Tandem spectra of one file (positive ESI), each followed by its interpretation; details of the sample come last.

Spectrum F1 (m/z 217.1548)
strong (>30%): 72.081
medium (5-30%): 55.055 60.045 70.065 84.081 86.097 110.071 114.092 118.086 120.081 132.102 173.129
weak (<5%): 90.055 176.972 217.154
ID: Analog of ValylIsoleucine (CCC(C)C(NC(=O)C(N)C(C)C)C(=O)O); mass difference -14.0157, -CH2. Formula C10H20N2O3, [M+H]+. Reads as one CH2 fewer (demethylated form or lower homolog). The formula is firmer than the structure. Observed at 83 s.
Annotated peaks: 217.154 = C10H21N2O3+ precursor | 132.102 = C6H14NO2+ loss of C4H7NO | 118.086 = C5H12NO2+ loss of C5H9NO | 86.097 = C5H12N+ | 84.081 = C5H10N+ | 72.081 = C4H10N+ | 70.065 = C4H8N+ | 60.045 = C2H6NO+ | 55.055 = C4H7+

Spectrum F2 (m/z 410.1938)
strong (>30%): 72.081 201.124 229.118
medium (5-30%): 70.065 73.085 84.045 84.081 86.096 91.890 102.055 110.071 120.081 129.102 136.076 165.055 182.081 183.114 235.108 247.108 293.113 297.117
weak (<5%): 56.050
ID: Likely formula C19H27N3O7 ([M+H]+, ion C19H28N3O7+). Class: Polypeptides. Observed at 89 s.
Annotated peaks: 293.113 = C14H17N2O5+ | 247.108 = C13H15N2O3+ | 235.108 = C12H15N2O3+ | 229.118 = C10H17N2O4+ | 201.124 = C9H17N2O3+ | 183.114 = C9H15N2O2+ | 182.081 = C9H12NO3+ | 165.055 = C9H9O3+ | 136.076 = C8H10NO+ | 129.102 = C6H13N2O+ | 120.081 = C8H10N+ | 110.071 = C5H8N3+ | 102.055 = C4H8NO2+ | 86.096 = C5H12N+ | 84.081 = C5H10N+ | 84.045 = C4H6NO+ | 72.081 = C4H10N+ | 70.065 = C4H8N+ | 56.050 = C3H6N+
Possible structures for C19H27N3O7 [M+H]+ (probability): Val-Glu-Tyr, CC(C)C(N)C(=O)NC(CCC(=O)O)C(=O)NC(Cc1ccc(O)cc1)C(=O)O: 48% | Glu-Val-Tyr, CC(C)C(NC(=O)C(N)CCC(=O)O)C(=O)NC(Cc1ccc(O)cc1)C(=O)O: 8% | none of these: 44%

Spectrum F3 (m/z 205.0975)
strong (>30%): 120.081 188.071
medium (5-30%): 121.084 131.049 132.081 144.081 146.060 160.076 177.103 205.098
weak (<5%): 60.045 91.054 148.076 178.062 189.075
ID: Ion formula C11H13N2O2+; adduct and structure open. Observed at 90 s.
Annotated peaks: 205.098 = C11H13N2O2+ precursor | 188.071 = C11H10NO2+ loss of NH3 | 177.103 = C10H13N2O+ loss of CO | 160.076 = C10H10NO+ loss of CH3NO | 148.076 = C9H10NO+ loss of C2H3NO | 146.060 = C9H8NO+ loss of C2H5NO | 144.081 = C10H10N+ loss of CH3NO2 | 132.081 = C9H10N+ loss of C2H3NO2 | 131.049 = C9H7O+ loss of C2H6N2O | 120.081 = C8H10N+ loss of C3H3NO2 | 91.054 = C7H7+ | 60.045 = C2H6NO+
Possible structures for C11H12N2O2 [M+H]+ (probability): O=C1CNC(=O)C(Cc2ccccc2)N1: 25% | none of these: 75%

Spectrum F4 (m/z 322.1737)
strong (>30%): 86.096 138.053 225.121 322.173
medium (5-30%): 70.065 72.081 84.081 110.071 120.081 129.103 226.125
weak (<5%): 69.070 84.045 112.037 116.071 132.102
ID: Likely formula C14H25N3O4 ([M+Na]+, ion C14H25N3NaO4+). Observed at 114 s.
Annotated peaks: 322.173 = C14H25N3NaO4+ precursor | 225.121 = C9H18N2NaO3+ loss of C5H7NO | 138.053 = C5H9NNaO2+ | 132.102 = C6H14NO2+ | 129.103 = C6H13N2O+ | 120.081 = C8H10N+ | 116.071 = C5H10NO2+ | 112.037 = C3H7NNaO2+ | 110.071 = C5H8N3+ | 86.096 = C5H12N+ | 84.081 = C5H10N+ | 84.045 = C4H6NO+ | 72.081 = C4H10N+ | 70.065 = C4H8N+ | 69.070 = C5H9+
Possible structures for C14H25N3O4 [M+Na]+ (probability): Leu-Ala-Pro, CC(C)CC(N)C(=O)NC(C)C(=O)N1CCCC1C(=O)O: 16% | Ile-Ala-Pro, CCC(C)C(N)C(=O)NC(C)C(=O)N1CCCC1C(=O)O: 15% | none of these: 69%

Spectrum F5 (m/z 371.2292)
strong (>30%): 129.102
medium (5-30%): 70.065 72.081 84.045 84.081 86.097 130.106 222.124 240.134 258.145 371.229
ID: Ion formula C17H31N4O5+; adduct and structure open. Observed at 104 s.
Annotated peaks: 371.229 = C17H31N4O5+ precursor | 258.145 = C11H20N3O4+ | 240.134 = C11H18N3O3+ | 222.124 = C11H16N3O2+ | 129.102 = C6H13N2O+ | 86.097 = C5H12N+ | 84.081 = C5H10N+ | 84.045 = C4H6NO+ | 72.081 = C4H10N+ | 70.065 = C4H8N+
Possible structures (probability): Glu-Lys-Leu, CC(C)CC(NC(=O)C(CCCCN)NC(=O)C(N)CCC(=O)O)C(=O)O as [M+H-H2O]+: 6% | CC(C)CC(NC(=O)C(CCCCN)NC(=O)C1CCC(=O)N1)C(=O)O as [M+H]+ (in silico): 4% | Glu-Lys-Ile, CCC(C)C(NC(=O)C(CCCCN)NC(=O)C(N)CCC(=O)O)C(=O)O as [M+H-H2O]+: 4% | none of these: 86%

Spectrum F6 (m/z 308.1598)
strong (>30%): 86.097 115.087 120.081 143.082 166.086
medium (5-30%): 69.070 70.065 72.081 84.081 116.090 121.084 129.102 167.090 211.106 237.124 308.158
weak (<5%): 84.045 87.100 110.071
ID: Likely formula C15H21N3O4 ([M+H]+, ion C15H22N3O4+). Observed at 101 s.
Annotated peaks: 308.158 = C15H22N3O4+ precursor | 237.124 = C12H17N2O3+ loss of C3H5NO | 166.086 = C9H12NO2+ | 143.082 = C6H11N2O2+ | 129.102 = C6H13N2O+ | 120.081 = C8H10N+ | 115.087 = C5H11N2O+ | 110.071 = C5H8N3+ | 86.097 = C5H12N+ | 84.081 = C5H10N+ | 84.045 = C4H6NO+ | 72.081 = C4H10N+ | 70.065 = C4H8N+ | 69.070 = C5H9+

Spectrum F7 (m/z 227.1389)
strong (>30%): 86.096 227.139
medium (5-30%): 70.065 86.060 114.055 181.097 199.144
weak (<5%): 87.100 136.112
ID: Likely formula C11H18N2O3 ([M+H]+, ion C11H19N2O3+). Class: Carboxylic acids and derivatives. Observed at 120 s.
Annotated peaks: 227.139 = C11H19N2O3+ precursor | 199.144 = C10H19N2O2+ loss of CO | 181.097 = C9H13N2O2+ loss of C2H6O | 136.112 = C9H14N+ loss of C2H5NO3 | 114.055 = C5H8NO2+ | 86.096 = C5H12N+ | 86.060 = C4H8NO+ | 70.065 = C4H8N+
Possible structures for C11H18N2O3 [M+H]+ (probability): CCC(C)C1NC(=O)C2C(O)CCN2C1=O: 6% | CCC(C)C1NC(=O)C2CC(O)CN2C1=O: 5% | cyclo(L-Leu-L-4-Hyp), CC(C)CC1NC(=O)C2CC(O)CN2C1=O: 5% | CC(C)CC1NC(=O)C2C(O)CCN2C1=O: 4% | CCC(C)C1NC(=O)C2CCC(O)N2C1=O: 3% | none of these: 77%

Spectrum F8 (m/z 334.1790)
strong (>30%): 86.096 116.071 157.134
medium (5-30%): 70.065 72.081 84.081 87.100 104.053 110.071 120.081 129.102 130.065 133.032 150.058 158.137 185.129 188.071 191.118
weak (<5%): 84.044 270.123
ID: Likely formula C14H27N3O4S ([M+H]+, ion C14H28N3O4S+). Observed at 122 s.
Annotated peaks: 191.118 = C11H15N2O+ | 185.129 = C9H17N2O2+ | 157.134 = C8H17N2O+ | 150.058 = C5H12NO2S+ | 133.032 = C5H9O2S+ | 130.065 = C9H8N+ | 129.102 = C6H13N2O+ | 120.081 = C8H10N+ | 116.071 = C5H10NO2+ | 110.071 = C5H8N3+ | 104.053 = C4H10NS+ | 86.096 = C5H12N+ | 84.081 = C5H10N+ | 84.044 = C4H6NO+ | 72.081 = C4H10N+ | 70.065 = C4H8N+
Possible structures for C14H27N3O4S [M+H]+ (probability): Ala-Ile-Met, CCC(C)C(NC(=O)C(C)N)C(=O)NC(CCSC)C(=O)O: 30% | Ala-Leu-Met, CSCCC(NC(=O)C(CC(C)C)NC(=O)C(C)N)C(=O)O: 8% | none of these: 62%

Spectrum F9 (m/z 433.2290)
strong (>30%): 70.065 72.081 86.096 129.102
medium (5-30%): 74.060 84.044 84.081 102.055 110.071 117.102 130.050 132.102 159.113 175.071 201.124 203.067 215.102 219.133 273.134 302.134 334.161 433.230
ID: Likely formula C18H32N4O8 ([M+H]+, ion C18H33N4O8+). Class: Polypeptides. Observed at 93 s.
Annotated peaks: 433.230 = C18H33N4O8+ precursor | 334.161 = C13H24N3O7+ loss of C5H9NO | 273.134 = C13H21O6+ | 219.133 = C9H19N2O4+ | 215.102 = C9H15N2O4+ | 203.067 = C7H11N2O5+ | 201.124 = C9H17N2O3+ | 175.071 = C6H11N2O4+ | 159.113 = C7H15N2O2+ | 132.102 = C6H14NO2+ | 130.050 = C5H8NO3+ | 129.102 = C6H13N2O+ | 117.102 = C5H13N2O+ | 110.071 = C5H8N3+ | 102.055 = C4H8NO2+ | 86.096 = C5H12N+ | 84.081 = C5H10N+ | 84.044 = C4H6NO+ | 74.060 = C3H8NO+ | 72.081 = C4H10N+ | 70.065 = C4H8N+

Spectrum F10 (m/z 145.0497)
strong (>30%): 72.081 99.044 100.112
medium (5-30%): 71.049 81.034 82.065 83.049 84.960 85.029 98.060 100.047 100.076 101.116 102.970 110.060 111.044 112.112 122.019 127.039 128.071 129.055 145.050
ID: Ion formula C6H9O4+; adduct and structure open. Observed at 87 s.
Annotated peaks: 145.050 = C6H9O4+ precursor | 127.039 = C6H7O3+ loss of H2O | 99.044 = C5H7O2+ loss of CH2O2 | 85.029 = C4H5O2+ loss of C2H4O2 | 83.049 = C5H7O+ loss of CH2O3 | 81.034 = C5H5O+ loss of CH2O2 + H2O | 71.049 = C4H7O+ loss of C2H2O3

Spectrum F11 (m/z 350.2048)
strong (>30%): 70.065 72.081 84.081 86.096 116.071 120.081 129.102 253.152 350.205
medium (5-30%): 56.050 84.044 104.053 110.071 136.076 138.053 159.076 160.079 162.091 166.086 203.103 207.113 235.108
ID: Likely formula C16H29N3O4 ([M+Na]+, ion C16H29N3NaO4+). Observed at 117 s.
Annotated peaks: 350.205 = C16H29N3NaO4+ precursor | 253.152 = C11H22N2NaO3+ loss of C5H7NO | 207.113 = C11H15N2O2+ | 203.103 = C8H15N2O4+ | 166.086 = C9H12NO2+ | 162.091 = C10H12NO+ | 159.076 = C6H11N2O3+ | 138.053 = C5H9NNaO2+ | 136.076 = C8H10NO+ | 129.102 = C6H13N2O+ | 120.081 = C8H10N+ | 116.071 = C5H10NO2+ | 110.071 = C5H8N3+ | 86.096 = C5H12N+ | 84.081 = C5H10N+ | 84.044 = C4H6NO+ | 72.081 = C4H10N+ | 70.065 = C4H8N+ | 56.050 = C3H6N+

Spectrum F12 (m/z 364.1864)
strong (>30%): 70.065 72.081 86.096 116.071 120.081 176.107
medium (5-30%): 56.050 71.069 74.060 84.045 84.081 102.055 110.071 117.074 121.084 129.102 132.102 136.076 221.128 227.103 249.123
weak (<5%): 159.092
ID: Ion formula C18H26N3O5+; adduct and structure open. This ion alone may not settle the call. Observed at 125 s.
Annotated peaks: 249.123 = C13H17N2O3+ | 227.103 = C10H15N2O4+ | 221.128 = C12H17N2O2+ | 176.107 = C11H14NO+ | 159.092 = C10H11N2+ | 136.076 = C8H10NO+ | 132.102 = C6H14NO2+ | 129.102 = C6H13N2O+ | 120.081 = C8H10N+ | 116.071 = C5H10NO2+ | 110.071 = C5H8N3+ | 102.055 = C4H8NO2+ | 86.096 = C5H12N+ | 84.081 = C5H10N+ | 84.045 = C4H6NO+ | 74.060 = C3H8NO+ | 72.081 = C4H10N+ | 70.065 = C4H8N+ | 56.050 = C3H6N+

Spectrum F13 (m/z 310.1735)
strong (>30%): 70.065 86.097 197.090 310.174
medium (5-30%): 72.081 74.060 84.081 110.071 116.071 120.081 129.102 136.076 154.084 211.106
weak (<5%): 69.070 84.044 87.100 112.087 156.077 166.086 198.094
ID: Likely formula C13H25N3O4 ([M+Na]+, ion C13H25N3NaO4+). Observed at 128 s.
Annotated peaks: 310.174 = C13H25N3NaO4+ precursor | 211.106 = C8H16N2NaO3+ loss of C5H9NO | 197.090 = C7H14N2NaO3+ | 166.086 = C9H12NO2+ | 156.077 = C6H10N3O2+ | 154.084 = C6H13NNaO2+ | 136.076 = C8H10NO+ | 129.102 = C6H13N2O+ | 120.081 = C8H10N+ | 116.071 = C5H10NO2+ | 112.087 = C5H10N3+ | 110.071 = C5H8N3+ | 86.097 = C5H12N+ | 84.081 = C5H10N+ | 84.044 = C4H6NO+ | 74.060 = C3H8NO+ | 72.081 = C4H10N+ | 70.065 = C4H8N+ | 69.070 = C5H9+

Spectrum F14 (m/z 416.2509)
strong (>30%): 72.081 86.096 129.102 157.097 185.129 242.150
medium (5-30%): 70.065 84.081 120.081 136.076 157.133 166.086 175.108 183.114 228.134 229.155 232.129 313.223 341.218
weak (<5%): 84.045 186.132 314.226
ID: Likely formula C18H33N5O6 ([M+H]+, ion C18H34N5O6+). Observed at 112 s.
Annotated peaks: 341.218 = C16H29N4O4+ loss of C2H5NO2 | 313.223 = C15H29N4O3+ | 242.150 = C11H20N3O3+ | 232.129 = C9H18N3O4+ | 229.155 = C11H21N2O3+ | 228.134 = C10H18N3O3+ | 185.129 = C9H17N2O2+ | 183.114 = C9H15N2O2+ | 175.108 = C7H15N2O3+ | 166.086 = C9H12NO2+ | 157.133 = C8H17N2O+ | 157.097 = C7H13N2O2+ | 136.076 = C8H10NO+ | 129.102 = C6H13N2O+ | 120.081 = C8H10N+ | 86.096 = C5H12N+ | 84.081 = C5H10N+ | 84.045 = C4H6NO+ | 72.081 = C4H10N+ | 70.065 = C4H8N+
Possible structures for C18H33N5O6 [M+H]+ (probability): CCC(C)C(N)C(=O)NC(C)C(=O)NCC(=O)NC(C(=O)NCC(=O)O)C(C)C (in silico): 9% | CC(C)CC(N)C(=O)NC(C)C(=O)NCC(=O)NC(C(=O)NCC(=O)O)C(C)C (in silico): 3% | none of these: 88%

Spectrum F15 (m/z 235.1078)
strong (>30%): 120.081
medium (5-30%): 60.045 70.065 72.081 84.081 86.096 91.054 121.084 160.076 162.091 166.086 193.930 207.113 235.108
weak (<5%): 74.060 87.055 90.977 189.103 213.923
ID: Likely formula C12H14N2O3 ([M+H]+, ion C12H15N2O3+). Observed at 92 s.
Annotated peaks: 235.108 = C12H15N2O3+ precursor | 207.113 = C11H15N2O2+ loss of CO | 189.103 = C11H13N2O+ loss of CH2O2 | 166.086 = C9H12NO2+ loss of C3H3NO | 162.091 = C10H12NO+ loss of C2H3NO2 | 160.076 = C10H10NO+ loss of C2H5NO2 | 120.081 = C8H10N+ | 91.054 = C7H7+ | 87.055 = C3H7N2O+ | 84.081 = C5H10N+ | 74.060 = C3H8NO+ | 72.081 = C4H10N+ | 70.065 = C4H8N+ | 60.045 = C2H6NO+
Possible structures (probability): CYCLO(-PHE-SER), O=C1NC(Cc2ccccc2)C(=O)NC1CO as [M+H]+: 37% | Ser-phe, NC(CO)C(=O)NC(Cc1ccccc1)C(=O)O as [M+H-H2O]+: 13% | none of these: 50%

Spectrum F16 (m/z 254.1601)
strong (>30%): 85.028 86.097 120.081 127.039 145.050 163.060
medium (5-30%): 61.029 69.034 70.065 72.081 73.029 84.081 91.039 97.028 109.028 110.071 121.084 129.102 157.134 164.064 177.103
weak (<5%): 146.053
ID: Ion formula C10H24NO6+; adduct and structure open. Observed at 124 s.
Annotated peaks: 127.039 = C6H7O3+ | 109.028 = C6H5O2+ | 97.028 = C5H5O2+ | 91.039 = C3H7O3+ | 85.028 = C4H5O2+ | 73.029 = C3H5O2+ | 69.034 = C4H5O+ | 61.029 = C2H5O2+

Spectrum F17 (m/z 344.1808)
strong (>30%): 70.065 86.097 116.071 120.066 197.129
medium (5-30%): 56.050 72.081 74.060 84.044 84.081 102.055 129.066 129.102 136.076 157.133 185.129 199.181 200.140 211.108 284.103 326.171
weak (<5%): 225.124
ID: Ion formula C15H26N3O6+; adduct and structure open. Observed at 109 s.
Annotated peaks: 326.171 = C15H24N3O5+ loss of H2O | 225.124 = C11H17N2O3+ | 211.108 = C10H15N2O3+ | 200.140 = C9H18N3O2+ | 199.181 = C11H23N2O+ | 197.129 = C10H17N2O2+ | 185.129 = C9H17N2O2+ | 157.133 = C8H17N2O+ | 136.076 = C8H10NO+ | 129.102 = C6H13N2O+ | 129.066 = C5H9N2O2+ | 120.066 = C4H10NO3+ | 116.071 = C5H10NO2+ | 102.055 = C4H8NO2+ | 86.097 = C5H12N+ | 84.081 = C5H10N+ | 84.044 = C4H6NO+ | 74.060 = C3H8NO+ | 72.081 = C4H10N+ | 70.065 = C4H8N+ | 56.050 = C3H6N+

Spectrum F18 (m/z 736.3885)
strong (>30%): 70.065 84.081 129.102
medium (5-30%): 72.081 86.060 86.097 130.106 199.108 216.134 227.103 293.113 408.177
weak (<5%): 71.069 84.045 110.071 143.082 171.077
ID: Likely formula C34H53N7O11 ([M+H]+, ion C34H54N7O11+). Observed at 127 s.
Annotated peaks: 408.177 = C19H26N3O7+ | 293.113 = C14H17N2O5+ | 227.103 = C10H15N2O4+ | 216.134 = C9H18N3O3+ | 199.108 = C9H15N2O3+ | 171.077 = C7H11N2O3+ | 143.082 = C6H11N2O2+ | 129.102 = C6H13N2O+ | 110.071 = C5H8N3+ | 86.097 = C5H12N+ | 86.060 = C4H8NO+ | 84.081 = C5H10N+ | 84.045 = C4H6NO+ | 72.081 = C4H10N+ | 70.065 = C4H8N+

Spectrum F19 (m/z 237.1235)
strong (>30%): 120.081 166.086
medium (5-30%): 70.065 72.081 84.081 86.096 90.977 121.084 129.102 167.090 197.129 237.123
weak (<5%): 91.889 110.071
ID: Likely formula C12H16N2O3 ([M+H]+, ion C12H17N2O3+). Class: Carboxylic acids and derivatives. Observed at 105 s.
Annotated peaks: 237.123 = C12H17N2O3+ precursor | 166.086 = C9H12NO2+ loss of C3H5NO | 129.102 = C6H13N2O+ | 120.081 = C8H10N+ | 86.096 = C5H12N+ | 84.081 = C5H10N+ | 72.081 = C4H10N+ | 70.065 = C4H8N+
Possible structures for C12H16N2O3 [M+H]+ (probability): Ala-phe, CC(N)C(=O)NC(Cc1ccccc1)C(=O)O: 26% | beta-Ala-Phe, NCCC(=O)NC(Cc1ccccc1)C(=O)O: 5% | 2-[[2-(methylamino)acetyl]amino]-3-phenylpropanoic acid, CNCC(=O)NC(Cc1ccccc1)C(=O)O (in silico): 3% | none of these: 66%

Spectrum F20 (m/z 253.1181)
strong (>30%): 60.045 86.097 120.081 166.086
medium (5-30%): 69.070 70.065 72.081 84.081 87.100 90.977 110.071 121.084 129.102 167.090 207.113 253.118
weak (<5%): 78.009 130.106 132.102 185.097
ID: Level 3: C12H16N2O4 | [M+H]+ | Ser-phe or isomer | NC(CO)C(=O)NC(Cc1ccccc1)C(=O)O. Class: Organic acids and derivatives / Carboxylic acids and derivatives. Observed at 96 s.
Annotated peaks: 253.118 = C12H17N2O4+ precursor | 207.113 = C11H15N2O2+ loss of CH2O2 | 166.086 = C9H12NO2+ loss of C3H5NO2 | 129.102 = C6H13N2O+ | 120.081 = C8H10N+ | 86.097 = C5H12N+ | 84.081 = C5H10N+ | 72.081 = C4H10N+ | 70.065 = C4H8N+ | 69.070 = C5H9+ | 60.045 = C2H6NO+

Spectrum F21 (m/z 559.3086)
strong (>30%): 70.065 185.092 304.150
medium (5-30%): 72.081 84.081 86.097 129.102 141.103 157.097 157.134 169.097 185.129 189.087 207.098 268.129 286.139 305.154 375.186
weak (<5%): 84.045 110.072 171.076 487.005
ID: Likely formula C24H42N6O9 ([M+H]+, ion C24H43N6O9+). Class: Polypeptides. Observed at 105 s.
Annotated peaks: 304.150 = C12H22N3O6+ | 286.139 = C12H20N3O5+ | 268.129 = C12H18N3O4+ | 207.098 = C7H15N2O5+ | 189.087 = C7H13N2O4+ | 185.129 = C9H17N2O2+ | 185.092 = C8H13N2O3+ | 171.076 = C7H11N2O3+ | 169.097 = C8H13N2O2+ | 157.134 = C8H17N2O+ | 157.097 = C7H13N2O2+ | 141.103 = C7H13N2O+ | 129.102 = C6H13N2O+ | 110.072 = C5H8N3+ | 86.097 = C5H12N+ | 84.081 = C5H10N+ | 84.045 = C4H6NO+ | 72.081 = C4H10N+ | 70.065 = C4H8N+

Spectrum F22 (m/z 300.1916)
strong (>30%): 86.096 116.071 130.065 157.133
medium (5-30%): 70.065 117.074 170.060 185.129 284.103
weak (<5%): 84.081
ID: Likely formula C14H25N3O4 ([M+H]+, ion C14H26N3O4+). Class: Carboxylic acids and derivatives. Observed at 113 s.
Annotated peaks: 185.129 = C9H17N2O2+ | 157.133 = C8H17N2O+ | 130.065 = C9H8N+ | 116.071 = C5H10NO2+ | 86.096 = C5H12N+ | 84.081 = C5H10N+ | 70.065 = C4H8N+
Possible structures for C14H25N3O4 [M+H]+ (probability): Ala-Ile-Pro, CCC(C)C(NC(=O)C(C)N)C(=O)N1CCCC1C(=O)O: 11% | Ala-Leu-Pro, CC(C)CC(NC(=O)C(C)N)C(=O)N1CCCC1C(=O)O: 9% | none of these: 80%

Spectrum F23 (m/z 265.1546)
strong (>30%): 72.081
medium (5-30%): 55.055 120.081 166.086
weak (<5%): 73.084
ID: Valylphenylalanine, C14H20N2O3, [M+H]+, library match (level 2). SMILES CC(C)C(N)C(=O)NC(Cc1ccccc1)C(=O)O. Class: Carboxylic acids and derivatives. Observed at 120 s.
Annotated peaks: 166.086 = C9H12NO2+ loss of C5H9NO | 120.081 = C8H10N+ phenylalanine immonium | 72.081 = C4H10N+ valine immonium | 55.055 = C4H7+

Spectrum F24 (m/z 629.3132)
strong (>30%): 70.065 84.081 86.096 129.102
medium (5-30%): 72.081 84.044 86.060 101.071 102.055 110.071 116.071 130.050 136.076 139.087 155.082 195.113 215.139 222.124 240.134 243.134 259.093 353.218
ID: Likely formula C27H44N6O11 ([M+H]+, ion C27H45N6O11+). Observed at 123 s.
Annotated peaks: 259.093 = C10H15N2O6+ | 243.134 = C11H19N2O4+ | 240.134 = C11H18N3O3+ | 222.124 = C11H16N3O2+ | 215.139 = C10H19N2O3+ | 195.113 = C10H15N2O2+ | 155.082 = C7H11N2O2+ | 139.087 = C7H11N2O+ | 136.076 = C8H10NO+ | 130.050 = C5H8NO3+ | 129.102 = C6H13N2O+ | 116.071 = C5H10NO2+ | 110.071 = C5H8N3+ | 102.055 = C4H8NO2+ | 101.071 = C4H9N2O+ | 86.096 = C5H12N+ | 86.060 = C4H8NO+ | 84.081 = C5H10N+ | 84.044 = C4H6NO+ | 72.081 = C4H10N+ | 70.065 = C4H8N+
Possible structures for C27H44N6O11 [M+H]+ (probability): CC(C)CC(NC(=O)C(CCCCN)NC(=O)C1CCC(=O)N1)C(=O)NC(CCC(=O)O)C(=O)NC(CCC(=O)O)C(=O)O (in silico): 10% | CCC(C)C(NC(=O)C(CCCCN)NC(=O)C1CCC(=O)N1)C(=O)NC(CCC(=O)O)C(=O)NC(CCC(=O)O)C(=O)O (in silico): 3% | none of these: 87%

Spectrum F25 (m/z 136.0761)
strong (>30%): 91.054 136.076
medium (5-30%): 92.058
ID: Ion formula C8H10NO+; adduct and structure open. Class: Benzene and substituted derivatives. Observed at 111 s.
Annotated peaks: 136.076 = C8H10NO+ precursor | 91.054 = C7H7+ loss of CH3NO

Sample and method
Source: Prevotella buccae
Instrument: Q Exactive
Preparation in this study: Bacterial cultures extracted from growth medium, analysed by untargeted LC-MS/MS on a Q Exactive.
Run details: treatment: bile acids added; time: 72 h; material: bacterial culture; strain: G000184945 | Segatella buccae A021
Project: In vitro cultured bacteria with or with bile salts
